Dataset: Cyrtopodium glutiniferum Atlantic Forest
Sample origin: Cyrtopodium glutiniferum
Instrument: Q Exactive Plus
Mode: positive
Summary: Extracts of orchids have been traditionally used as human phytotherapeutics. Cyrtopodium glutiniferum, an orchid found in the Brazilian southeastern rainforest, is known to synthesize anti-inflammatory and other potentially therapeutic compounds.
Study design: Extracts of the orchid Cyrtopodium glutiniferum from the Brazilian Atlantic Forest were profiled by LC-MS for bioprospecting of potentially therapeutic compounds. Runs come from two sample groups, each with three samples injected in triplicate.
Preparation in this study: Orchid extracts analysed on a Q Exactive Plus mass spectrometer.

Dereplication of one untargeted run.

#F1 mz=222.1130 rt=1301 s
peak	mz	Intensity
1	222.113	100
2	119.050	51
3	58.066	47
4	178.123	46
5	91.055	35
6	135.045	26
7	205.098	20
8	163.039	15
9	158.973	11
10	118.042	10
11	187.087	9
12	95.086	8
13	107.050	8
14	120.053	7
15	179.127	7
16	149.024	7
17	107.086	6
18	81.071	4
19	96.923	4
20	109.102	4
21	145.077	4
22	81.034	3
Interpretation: Composition C12H16NO3+; not identified further.
Peak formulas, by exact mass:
58.066: C3H8N+
81.034: C5H5O+
81.071: C6H9+
91.055: C7H7+
95.086: C7H11+
107.050: C7H7O+
107.086: C8H11+
109.102: C8H13+
118.042: C8H6O+•
119.050: C8H7O+
135.045: C8H7O2+ (loss of C4H9NO)
149.024: C8H5O3+ (loss of C4H11N)
163.039: C9H7O3+ (loss of C3H9N)
178.123: C11H16NO+ (loss of CO2)
222.113: precursor

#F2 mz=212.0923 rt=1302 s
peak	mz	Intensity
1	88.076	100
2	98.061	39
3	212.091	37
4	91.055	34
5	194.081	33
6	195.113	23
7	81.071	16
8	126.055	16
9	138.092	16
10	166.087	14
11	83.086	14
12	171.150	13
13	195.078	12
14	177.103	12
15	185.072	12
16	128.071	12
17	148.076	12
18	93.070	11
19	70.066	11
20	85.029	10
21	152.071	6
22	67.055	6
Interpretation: Composition C10H14NO4+; not identified further.
Peak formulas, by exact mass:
67.055: C5H7+
70.066: C4H8N+
81.071: C6H9+
83.086: C6H11+
85.029: C4H5O2+
88.076: C4H10NO+
91.055: C7H7+
93.070: C7H9+
98.061: C5H8NO+
126.055: C6H8NO2+ (loss of C4H6O2)
128.071: C6H10NO2+ (loss of C4H4O2)
138.092: C8H12NO+ (loss of C2H2O3)
148.076: C9H10NO+ (loss of CH2O2 + H2O)
152.071: C8H10NO2+ (loss of C2H4O2)
166.087: C9H12NO2+ (loss of CH2O2)
194.081: C10H12NO3+ (loss of H2O)
212.091: precursor

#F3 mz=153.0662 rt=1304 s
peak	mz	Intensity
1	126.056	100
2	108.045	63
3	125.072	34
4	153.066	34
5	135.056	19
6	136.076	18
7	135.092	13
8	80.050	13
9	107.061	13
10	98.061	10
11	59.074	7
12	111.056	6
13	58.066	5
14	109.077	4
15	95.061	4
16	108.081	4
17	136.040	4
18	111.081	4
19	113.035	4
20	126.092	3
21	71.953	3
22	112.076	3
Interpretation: Composition C7H9N2O2+; not identified further.
Peak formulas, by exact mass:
80.050: C5H6N+ (loss of C2H3NO2)
95.061: C5H7N2+ (loss of C2H2O2)
98.061: C5H8NO+ (loss of C2HNO)
107.061: C6H7N2+ (loss of CH2O2)
108.045: C6H6NO+ (loss of CH3NO)
109.077: C6H9N2+ (loss of CO2)
111.056: C5H7N2O+ (loss of C2H2O)
125.072: C6H9N2O+ (loss of CO)
126.056: C6H8NO2+ (loss of HCN)
135.056: C7H7N2O+ (loss of H2O)
153.066: precursor

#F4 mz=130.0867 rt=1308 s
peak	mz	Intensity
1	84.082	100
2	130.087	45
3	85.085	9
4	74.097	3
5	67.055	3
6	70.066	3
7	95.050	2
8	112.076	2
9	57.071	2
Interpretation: Ion C6H12NO2+, likely [M+H]+ of C6H11NO2; structure open. Likely class: Carboxylic acids and derivatives.
Chance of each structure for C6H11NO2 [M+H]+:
Pipecolic acid, O=C(O)C1CCCCN1 30%
not listed 70%
Peak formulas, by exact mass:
84.082: C5H10N+ (loss of CH2O2)
130.087: precursor

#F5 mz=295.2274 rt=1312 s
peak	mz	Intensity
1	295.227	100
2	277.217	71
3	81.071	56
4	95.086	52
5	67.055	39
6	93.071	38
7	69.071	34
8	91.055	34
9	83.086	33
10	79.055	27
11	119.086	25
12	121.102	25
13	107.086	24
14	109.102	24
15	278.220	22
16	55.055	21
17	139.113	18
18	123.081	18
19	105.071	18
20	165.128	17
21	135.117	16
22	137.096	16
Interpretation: Composition C18H31O3+; not identified further.
Peak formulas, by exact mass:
55.055: C4H7+
67.055: C5H7+
69.071: C5H9+
79.055: C6H7+
81.071: C6H9+
83.086: C6H11+
91.055: C7H7+
93.071: C7H9+
95.086: C7H11+
105.071: C8H9+
107.086: C8H11+
109.102: C8H13+
119.086: C9H11+
121.102: C9H13+
123.081: C8H11O+
135.117: C10H15+
137.096: C9H13O+
139.113: C9H15O+
165.128: C11H17O+
277.217: C18H29O2+ (loss of H2O)
295.227: precursor

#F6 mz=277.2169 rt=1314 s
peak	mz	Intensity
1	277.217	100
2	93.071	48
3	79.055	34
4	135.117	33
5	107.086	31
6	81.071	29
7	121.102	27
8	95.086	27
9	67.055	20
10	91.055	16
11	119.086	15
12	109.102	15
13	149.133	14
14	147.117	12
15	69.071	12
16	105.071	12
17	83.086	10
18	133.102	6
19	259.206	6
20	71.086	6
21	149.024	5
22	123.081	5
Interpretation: Composition C18H29O2+; not identified further.
Peak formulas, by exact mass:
67.055: C5H7+
69.071: C5H9+
71.086: C5H11+
79.055: C6H7+
81.071: C6H9+
83.086: C6H11+
91.055: C7H7+
93.071: C7H9+
95.086: C7H11+
105.071: C8H9+
107.086: C8H11+
109.102: C8H13+
119.086: C9H11+
121.102: C9H13+
123.081: C8H11O+
133.102: C10H13+
135.117: C10H15+
147.117: C11H15+
149.133: C11H17+
277.217: precursor

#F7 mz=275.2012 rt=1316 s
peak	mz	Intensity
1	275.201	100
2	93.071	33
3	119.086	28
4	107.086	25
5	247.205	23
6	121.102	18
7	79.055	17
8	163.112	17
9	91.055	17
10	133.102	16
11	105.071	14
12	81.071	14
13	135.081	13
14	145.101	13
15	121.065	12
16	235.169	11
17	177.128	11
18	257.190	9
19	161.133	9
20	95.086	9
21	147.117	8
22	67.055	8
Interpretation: Composition C18H27O2+; not identified further.
Peak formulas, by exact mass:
67.055: C5H7+
79.055: C6H7+
81.071: C6H9+
91.055: C7H7+
93.071: C7H9+
95.086: C7H11+
105.071: C8H9+
107.086: C8H11+
119.086: C9H11+
121.065: C8H9O+
121.102: C9H13+
133.102: C10H13+
135.081: C9H11O+
145.101: C11H13+
161.133: C12H17+
163.112: C11H15O+
177.128: C12H17O+ (loss of C6H10O)
275.201: precursor

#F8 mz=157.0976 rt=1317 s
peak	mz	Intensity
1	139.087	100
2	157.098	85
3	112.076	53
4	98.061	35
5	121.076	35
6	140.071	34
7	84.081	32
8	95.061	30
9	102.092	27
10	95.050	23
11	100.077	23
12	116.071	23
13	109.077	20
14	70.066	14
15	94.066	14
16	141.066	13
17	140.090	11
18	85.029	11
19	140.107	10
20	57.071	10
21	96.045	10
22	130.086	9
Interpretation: Composition C7H13N2O2+; not identified further.
Peak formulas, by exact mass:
57.071: C4H9+
70.066: C4H8N+ (loss of C3H5NO2)
84.081: C5H10N+ (loss of C2H3NO2)
85.029: C4H5O2+ (loss of C3H8N2)
94.066: C6H8N+ (loss of CH5NO2)
95.050: C6H7O+ (loss of CH6N2O)
95.061: C5H7N2+ (loss of C2H6O2)
96.045: C5H6NO+ (loss of C2H7NO)
98.061: C5H8NO+ (loss of C2H5NO)
100.077: C5H10NO+ (loss of C2H3NO)
102.092: C5H12NO+ (loss of C2HNO)
109.077: C6H9N2+ (loss of CH4O2)
112.076: C6H10NO+ (loss of CH3NO)
116.071: C5H10NO2+ (loss of C2H3N)
121.076: C7H9N2+ (loss of 2 H2O)
130.086: C6H12NO2+ (loss of HCN)
139.087: C7H11N2O+ (loss of H2O)
140.071: C7H10NO2+ (loss of NH3)
141.066: C6H9N2O2+ (loss of CH4)
157.098: precursor

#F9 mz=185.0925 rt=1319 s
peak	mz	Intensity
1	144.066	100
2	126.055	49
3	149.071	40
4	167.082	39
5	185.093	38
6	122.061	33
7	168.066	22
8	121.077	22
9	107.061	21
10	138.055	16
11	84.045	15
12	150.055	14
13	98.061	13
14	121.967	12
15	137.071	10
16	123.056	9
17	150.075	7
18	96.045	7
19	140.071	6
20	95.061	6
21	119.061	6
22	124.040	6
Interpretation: Composition C8H13N2O3+; not identified further.
Peak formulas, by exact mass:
84.045: C4H6NO+
95.061: C5H7N2+ (loss of C3H6O3)
96.045: C5H6NO+ (loss of C3H7NO2)
98.061: C5H8NO+ (loss of C3H5NO2)
107.061: C6H7N2+ (loss of C2H6O3)
119.061: C7H7N2+ (loss of CH6O3)
121.077: C7H9N2+ (loss of CH2O2 + H2O)
122.061: C7H8NO+ (loss of CH5NO2)
123.056: C6H7N2O+ (loss of C2H6O2)
124.040: C6H6NO2+ (loss of C2H7NO)
126.055: C6H8NO2+ (loss of C2H5NO)
137.071: C7H9N2O+ (loss of CH4O2)
138.055: C7H8NO2+ (loss of CH5NO)
140.071: C7H10NO2+ (loss of CH3NO)
144.066: C6H10NO3+ (loss of C2H3N)
149.071: C8H9N2O+ (loss of 2 H2O)
150.055: C8H8NO2+ (loss of H2O + NH3)
167.082: C8H11N2O2+ (loss of H2O)
168.066: C8H10NO3+ (loss of NH3)
185.093: precursor

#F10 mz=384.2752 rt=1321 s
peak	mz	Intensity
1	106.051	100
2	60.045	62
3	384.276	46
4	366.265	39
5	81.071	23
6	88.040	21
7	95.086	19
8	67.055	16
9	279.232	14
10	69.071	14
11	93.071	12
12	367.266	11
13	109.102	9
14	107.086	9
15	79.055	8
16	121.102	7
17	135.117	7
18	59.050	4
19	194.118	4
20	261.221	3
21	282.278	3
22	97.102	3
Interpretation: Ion C21H38NO5+, likely [M+H]+ of C21H37NO5; structure open. Likely class: Carboxylic acids and derivatives.
Peak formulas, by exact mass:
59.050: C3H7O+
60.045: C2H6NO+
67.055: C5H7+
69.071: C5H9+
79.055: C6H7+
81.071: C6H9+
88.040: C3H6NO2+
93.071: C7H9+
95.086: C7H11+
106.051: C3H8NO3+
107.086: C8H11+
109.102: C8H13+
121.102: C9H13+
135.117: C10H15+
366.265: C21H36NO4+ (loss of H2O)
384.276: precursor

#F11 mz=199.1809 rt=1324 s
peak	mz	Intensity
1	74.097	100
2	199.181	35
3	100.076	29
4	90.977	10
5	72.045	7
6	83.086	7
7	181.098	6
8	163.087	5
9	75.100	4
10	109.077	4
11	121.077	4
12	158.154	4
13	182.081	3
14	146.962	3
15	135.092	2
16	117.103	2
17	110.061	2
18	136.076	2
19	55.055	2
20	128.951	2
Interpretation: Ion C11H23N2O+, likely [M+H]+ of C11H22N2O; structure open. Likely class: Organic carbonic acids and derivatives.
Chance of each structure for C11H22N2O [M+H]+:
3-cyclohexyl-1,1-diethylurea, CCN(CC)C(=O)NC1CCCCC1 17%
3-(cyclopentylmethyl)-1,1-diethylurea, CCN(CC)C(=O)NCC1CCCC1 5%
not listed 78%
Peak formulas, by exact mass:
72.045: C3H6NO+
74.097: C4H12N+
83.086: C6H11+
100.076: C5H10NO+ (loss of C6H13N)
199.181: precursor

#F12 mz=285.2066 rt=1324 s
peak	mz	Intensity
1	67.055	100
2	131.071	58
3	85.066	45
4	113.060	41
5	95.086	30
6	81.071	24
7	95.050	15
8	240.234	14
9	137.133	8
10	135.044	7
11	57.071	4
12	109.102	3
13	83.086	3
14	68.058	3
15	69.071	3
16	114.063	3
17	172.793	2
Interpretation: Composition C16H29O4+; not identified further.
Peak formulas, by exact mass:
67.055: C5H7+
81.071: C6H9+
85.066: C5H9O+
95.050: C6H7O+
95.086: C7H11+
113.060: C6H9O2+
131.071: C6H11O3+
135.044: C8H7O2+
137.133: C10H17+

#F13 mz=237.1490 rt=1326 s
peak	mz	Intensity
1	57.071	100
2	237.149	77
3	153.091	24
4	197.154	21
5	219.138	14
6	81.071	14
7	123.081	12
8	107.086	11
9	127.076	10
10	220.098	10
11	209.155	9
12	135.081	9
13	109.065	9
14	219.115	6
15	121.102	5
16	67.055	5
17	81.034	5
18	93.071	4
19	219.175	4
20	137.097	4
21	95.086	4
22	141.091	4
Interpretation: Composition C14H21O3+; not identified further.
Peak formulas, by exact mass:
57.071: C4H9+
67.055: C5H7+
81.034: C5H5O+
81.071: C6H9+
93.071: C7H9+
95.086: C7H11+
107.086: C8H11+
109.065: C7H9O+
121.102: C9H13+
123.081: C8H11O+
127.076: C7H11O2+
135.081: C9H11O+
137.097: C9H13O+
153.091: C9H13O2+ (loss of C5H8O)
209.155: C13H21O2+ (loss of CO)
237.149: precursor

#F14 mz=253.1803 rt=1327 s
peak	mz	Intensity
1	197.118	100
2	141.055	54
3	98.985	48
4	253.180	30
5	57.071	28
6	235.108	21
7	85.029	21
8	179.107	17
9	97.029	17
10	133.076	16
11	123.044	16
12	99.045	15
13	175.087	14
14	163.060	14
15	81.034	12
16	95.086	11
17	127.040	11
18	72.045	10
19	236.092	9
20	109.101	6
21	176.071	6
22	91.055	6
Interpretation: Ion C15H25O3+, likely [M+H]+ of C15H24O3; structure open.
Peak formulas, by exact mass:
57.071: C4H9+
81.034: C5H5O+
85.029: C4H5O2+
91.055: C7H7+
95.086: C7H11+
97.029: C5H5O2+
99.045: C5H7O2+
109.101: C8H13+
123.044: C7H7O2+
127.040: C6H7O3+
141.055: C7H9O3+
179.107: C11H15O2+ (loss of C4H10O)
197.118: C11H17O3+ (loss of C4H8)
253.180: precursor

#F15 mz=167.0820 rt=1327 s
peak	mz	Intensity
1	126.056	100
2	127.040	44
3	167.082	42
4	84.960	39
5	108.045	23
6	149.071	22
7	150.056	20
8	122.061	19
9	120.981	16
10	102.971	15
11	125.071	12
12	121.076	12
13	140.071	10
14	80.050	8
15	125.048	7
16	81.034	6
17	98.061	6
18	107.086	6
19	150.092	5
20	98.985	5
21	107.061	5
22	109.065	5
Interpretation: Composition C8H11N2O2+; not identified further.
Peak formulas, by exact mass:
80.050: C5H6N+ (loss of C3H5NO2)
81.034: C5H5O+ (loss of C3H6N2O)
98.061: C5H8NO+ (loss of C3H3NO)
107.061: C6H7N2+ (loss of C2H4O2)
108.045: C6H6NO+ (loss of C2H5NO)
109.065: C7H9O+ (loss of CH2N2O)
121.076: C7H9N2+ (loss of CH2O2)
122.061: C7H8NO+ (loss of CH3NO)
125.071: C6H9N2O+ (loss of C2H2O)
126.056: C6H8NO2+ (loss of C2H3N)
140.071: C7H10NO2+ (loss of HCN)
149.071: C8H9N2O+ (loss of H2O)
150.056: C8H8NO2+ (loss of NH3)
167.082: precursor

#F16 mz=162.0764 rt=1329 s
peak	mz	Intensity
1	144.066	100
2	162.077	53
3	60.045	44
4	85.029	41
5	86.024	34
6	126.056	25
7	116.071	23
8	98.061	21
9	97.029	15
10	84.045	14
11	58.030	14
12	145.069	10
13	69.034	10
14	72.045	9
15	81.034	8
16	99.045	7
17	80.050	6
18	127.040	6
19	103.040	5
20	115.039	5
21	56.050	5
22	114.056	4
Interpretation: Composition C6H12NO4+; not identified further.
Chance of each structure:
2-amino-3,4,5,6-tetrahydroxyhexanal, NC(C=O)C(O)C(O)C(O)CO as [M+H-H2O]+ 11%
Glucosamine, NC1C(O)OC(CO)C(O)C1O as [M+H-H2O]+ 5%
3-amino-2,3-dideoxy-scyllo-inosose, NC1CC(=O)C(O)C(O)C1O as [M+H]+ 3%
not listed 81%
Peak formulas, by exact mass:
56.050: C3H6N+
58.030: C2H4NO+
60.045: C2H6NO+
69.034: C4H5O+ (loss of C2H7NO3)
72.045: C3H6NO+ (loss of C3H6O3)
80.050: C5H6N+ (loss of CH6O4)
81.034: C5H5O+ (loss of CH7NO3)
84.045: C4H6NO+ (loss of C2H6O3)
85.029: C4H5O2+ (loss of C2H7NO2)
86.024: C3H4NO2+ (loss of C3H8O2)
97.029: C5H5O2+ (loss of CH7NO2)
98.061: C5H8NO+ (loss of CH2O2 + H2O)
99.045: C5H7O2+ (loss of CH5NO2)
103.040: C4H7O3+ (loss of C2H5NO)
114.056: C5H8NO2+ (loss of CH4O2)
115.039: C5H7O3+ (loss of CH5NO)
116.071: C5H10NO2+ (loss of CH2O2)
126.056: C6H8NO2+ (loss of 2 H2O)
127.040: C6H7O3+ (loss of H2O + NH3)
144.066: C6H10NO3+ (loss of H2O)
162.077: precursor

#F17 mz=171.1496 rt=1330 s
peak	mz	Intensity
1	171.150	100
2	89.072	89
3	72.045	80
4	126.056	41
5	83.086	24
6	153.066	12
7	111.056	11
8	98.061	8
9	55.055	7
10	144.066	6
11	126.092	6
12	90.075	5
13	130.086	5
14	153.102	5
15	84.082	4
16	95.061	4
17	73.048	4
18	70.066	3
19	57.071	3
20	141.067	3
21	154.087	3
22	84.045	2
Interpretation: Ion C9H19N2O+, likely [M+H]+ of C9H18N2O; structure open.
Chance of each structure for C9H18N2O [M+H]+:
3-Cyclohexyl-1,1-dimethylurea, CN(C)C(=O)NC1CCCCC1 20%
not listed 80%
Peak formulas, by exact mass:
55.055: C4H7+
72.045: C3H6NO+ (loss of C6H13N)
83.086: C6H11+ (loss of C3H8N2O)
84.082: C5H10N+ (loss of C4H9NO)
89.072: C3H9N2O+ (loss of C6H10)
98.061: C5H8NO+ (loss of C4H11N)
126.092: C7H12NO+ (loss of C2H7N)
171.150: precursor

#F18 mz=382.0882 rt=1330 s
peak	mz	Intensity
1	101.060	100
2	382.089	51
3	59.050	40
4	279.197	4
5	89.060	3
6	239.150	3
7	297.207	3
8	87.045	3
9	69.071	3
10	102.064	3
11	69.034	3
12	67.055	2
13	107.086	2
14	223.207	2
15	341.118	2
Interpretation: No confident match or formula.

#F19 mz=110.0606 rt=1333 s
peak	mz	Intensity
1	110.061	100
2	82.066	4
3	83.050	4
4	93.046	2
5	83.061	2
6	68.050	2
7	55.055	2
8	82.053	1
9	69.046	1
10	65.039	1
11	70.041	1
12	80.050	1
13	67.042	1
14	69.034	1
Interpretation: Composition C6H8NO+; not identified further.
Peak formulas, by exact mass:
55.055: C4H7+ (loss of C2HNO)
65.039: C5H5+ (loss of CH3NO)
68.050: C4H6N+ (loss of C2H2O)
69.034: C4H5O+ (loss of C2H3N)
80.050: C5H6N+ (loss of CH2O)
82.066: C5H8N+ (loss of CO)
83.050: C5H7O+ (loss of HCN)
110.061: precursor

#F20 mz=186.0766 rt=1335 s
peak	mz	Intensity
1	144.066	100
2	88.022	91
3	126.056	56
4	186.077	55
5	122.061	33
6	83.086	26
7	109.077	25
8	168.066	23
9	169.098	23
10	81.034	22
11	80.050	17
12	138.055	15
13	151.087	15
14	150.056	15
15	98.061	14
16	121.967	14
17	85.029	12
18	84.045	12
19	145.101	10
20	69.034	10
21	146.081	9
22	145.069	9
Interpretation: Composition C8H12NO4+; not identified further.
Chance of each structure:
N-Acetyl-D-Mannosamine, CC(=O)NC(C=O)C(O)C(O)C(O)CO as [M+H-2H2O]+ 22%
2-Acetamidoglucal, CC(=O)NC1=COC(CO)C(O)C1O as [M+H-H2O]+ 6%
CC(=O)NC1C2OCC(O2)C(O)C1O as [M+H-H2O]+ 4%
not listed 68%
Peak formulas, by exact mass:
69.034: C4H5O+
80.050: C5H6N+
81.034: C5H5O+
83.086: C6H11+
84.045: C4H6NO+
85.029: C4H5O2+
98.061: C5H8NO+ (loss of C3H4O3)
122.061: C7H8NO+ (loss of CH2O2 + H2O)
126.056: C6H8NO2+ (loss of C2H4O2)
138.055: C7H8NO2+ (loss of CH4O2)
144.066: C6H10NO3+ (loss of C2H2O)
150.056: C8H8NO2+ (loss of 2 H2O)
168.066: C8H10NO3+ (loss of H2O)
186.077: precursor

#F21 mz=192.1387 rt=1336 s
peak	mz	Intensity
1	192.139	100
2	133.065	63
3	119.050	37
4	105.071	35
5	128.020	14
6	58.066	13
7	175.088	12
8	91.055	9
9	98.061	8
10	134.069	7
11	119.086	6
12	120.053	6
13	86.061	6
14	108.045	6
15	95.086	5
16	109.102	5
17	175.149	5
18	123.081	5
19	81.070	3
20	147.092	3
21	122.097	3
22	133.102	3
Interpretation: Composition C12H18NO+; not identified further.
Peak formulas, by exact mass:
58.066: C3H8N+
81.070: C6H9+
86.061: C4H8NO+
91.055: C7H7+
95.086: C7H11+ (loss of C5H7NO)
98.061: C5H8NO+ (loss of C7H10)
105.071: C8H9+ (loss of C4H9NO)
108.045: C6H6NO+ (loss of C6H12)
109.102: C8H13+ (loss of C4H5NO)
119.050: C8H7O+ (loss of C4H11N)
119.086: C9H11+ (loss of C3H7NO)
122.097: C8H12N+ (loss of C4H6O)
123.081: C8H11O+ (loss of C4H7N)
133.065: C9H9O+ (loss of C3H9N)
133.102: C10H13+ (loss of C2H5NO)
192.139: precursor

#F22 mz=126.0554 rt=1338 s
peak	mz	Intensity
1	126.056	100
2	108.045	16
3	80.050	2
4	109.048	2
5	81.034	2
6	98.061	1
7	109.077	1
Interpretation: Composition C6H8NO2+; not identified further. Possibly formed in the source.
Peak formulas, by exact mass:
80.050: C5H6N+ (loss of CH2O2)
81.034: C5H5O+ (loss of CH3NO)
98.061: C5H8NO+ (loss of CO)
108.045: C6H6NO+ (loss of H2O)
126.056: precursor

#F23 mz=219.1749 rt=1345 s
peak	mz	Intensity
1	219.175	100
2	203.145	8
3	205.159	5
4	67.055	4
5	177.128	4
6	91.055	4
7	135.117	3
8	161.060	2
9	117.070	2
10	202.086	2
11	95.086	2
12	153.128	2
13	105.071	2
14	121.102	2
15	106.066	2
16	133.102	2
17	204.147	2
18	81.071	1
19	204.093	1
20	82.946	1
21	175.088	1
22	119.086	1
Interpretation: Composition C15H23O+; not identified further.
Chance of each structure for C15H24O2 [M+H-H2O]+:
2,6-di-tert-butyl-4-methoxyphenol, COc1cc(C(C)(C)C)c(O)c(C(C)(C)C)c1 26%
3,5-Di-tert-butyl-4-hydroxybenzyl alcohol, CC(C)(C)c1cc(CO)cc(C(C)(C)C)c1O 13%
not listed 61%
Peak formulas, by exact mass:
67.055: C5H7+
81.071: C6H9+
91.055: C7H7+
95.086: C7H11+
105.071: C8H9+
117.070: C9H9+
119.086: C9H11+
121.102: C9H13+ (loss of C6H10O)
133.102: C10H13+ (loss of C5H10O)
135.117: C10H15+ (loss of C5H8O)
153.128: C10H17O+ (loss of C5H6)
177.128: C12H17O+ (loss of C3H6)
203.145: C14H19O+ (loss of CH4)
205.159: C14H21O+ (loss of CH2)
219.175: precursor

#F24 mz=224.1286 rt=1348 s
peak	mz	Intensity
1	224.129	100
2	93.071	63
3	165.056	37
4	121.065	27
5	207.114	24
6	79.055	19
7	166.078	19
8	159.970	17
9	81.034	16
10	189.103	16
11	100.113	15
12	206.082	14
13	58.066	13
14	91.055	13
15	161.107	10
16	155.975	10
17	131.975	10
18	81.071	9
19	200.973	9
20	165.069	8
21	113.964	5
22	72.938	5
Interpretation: Composition C12H18NO3+; not identified further.
Peak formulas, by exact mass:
58.066: C3H8N+
79.055: C6H7+
81.034: C5H5O+
81.071: C6H9+
91.055: C7H7+
93.071: C7H9+
100.113: C6H14N+
121.065: C8H9O+
165.056: C9H9O3+ (loss of C3H9N)
224.129: precursor

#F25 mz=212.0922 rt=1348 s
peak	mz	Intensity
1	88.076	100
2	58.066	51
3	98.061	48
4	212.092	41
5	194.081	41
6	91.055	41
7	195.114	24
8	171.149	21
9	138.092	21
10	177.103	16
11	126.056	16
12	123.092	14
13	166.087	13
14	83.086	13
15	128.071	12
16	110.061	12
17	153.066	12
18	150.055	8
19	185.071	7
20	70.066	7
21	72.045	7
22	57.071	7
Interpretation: Composition C10H14NO4+; not identified further.
Peak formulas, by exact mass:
57.071: C4H9+
58.066: C3H8N+
70.066: C4H8N+
72.045: C3H6NO+
83.086: C6H11+
88.076: C4H10NO+
91.055: C7H7+
98.061: C5H8NO+
110.061: C6H8NO+
126.056: C6H8NO2+ (loss of C4H6O2)
128.071: C6H10NO2+ (loss of C4H4O2)
138.092: C8H12NO+ (loss of C2H2O3)
150.055: C8H8NO2+ (loss of C2H6O2)
166.087: C9H12NO2+ (loss of CH2O2)
212.092: precursor
